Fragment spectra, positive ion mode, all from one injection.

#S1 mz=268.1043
122.071	6	C6H8N3+ (loss of C4H6N2O4)
123.074	5
136.062	100	C5H6N5+ (loss of C5H8O4)
210.143	3
238.138	5
240.154	5
268.105	12	precursor
Interpretation: Ion formula probably C10H14N5O4+. Estimated probability 0.82. Eluted at 45 s.
Ranked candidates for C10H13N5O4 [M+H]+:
  2-(hydroxymethyl)-5-(2-imino-1H-purin-9-yl)oxolane-3,4-diol, N=c1nc2c(c[nH]1)ncn2C1OC(CO)C(O)C1O, p=0.13
  Adenosine, Nc1ncnc2c1ncn2C1OC(CO)C(O)C1O, p=0.06
  2-(6-aminopurin-9-yl)oxane-3,4,5-triol, Nc1ncnc2c1ncn2C1OCC(O)C(O)C1O, p=0.05
  something else, p=0.76

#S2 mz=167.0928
81.045	20	C4H5N2+ (loss of C3H6N2O)
84.960	4
122.071	34	C6H8N3+ (loss of CH3NO)
139.098	62	C6H11N4+ (loss of CO)
140.082	5	C6H10N3O+ (loss of HCN)
167.093	100	precursor
Interpretation: Composition C7H11N4O+; not identified further. Estimated probability 1.00. Eluted at 48 s.

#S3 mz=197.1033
107.086	6
111.055	4	C5H7N2O+ (loss of C3H6N2O)
133.101	5
135.117	8
138.066	100	C6H8N3O+ (loss of C2H5NO)
152.057	20
161.096	6
179.107	16
197.103	17	precursor
Interpretation: Likely formula C8H12N4O2 ([M+H]+, ion C8H13N4O2+). Estimated probability 0.92. Eluted at 51 s.

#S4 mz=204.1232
85.029	100	C4H5O2+ (loss of C5H13NO2)
126.055	4
138.055	7	C7H8NO2+ (loss of C2H10O2)
142.086	23	C7H12NO2+ (loss of C2H6O2)
144.102	4	C7H14NO2+ (loss of C2H4O2)
145.050	15	C6H9O4+ (loss of C3H9N)
204.123	48	precursor
Interpretation: Composition C9H18NO4+; not identified further. Estimated probability 1.00. Eluted at 47 s.

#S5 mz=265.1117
81.045	5	C4H5N2+ (loss of C8H12N2OS)
99.044	5
122.071	100	C6H8N3+ (loss of C6H9NOS)
139.098	6	C6H11N4+ (loss of C6H6OS)
144.048	24	C6H10NOS+ (loss of C6H7N3)
167.093	48	C7H11N4O+ (loss of C5H6S)
202.097	11	C11H12N3O+ (loss of CH5NS)
219.125	3
247.119	14
Interpretation: Composition C12H17N4OS+; not identified further. Estimated probability 0.96. Eluted at 39 s.

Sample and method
Organism or sample type: Pseudo-nitzschia cuspidata
Acquired on: Q Exactive
Treatment: jasmonic acid
Method: Q Exactive
Data set: 220420 PcuspJA EnvMetabOrbi
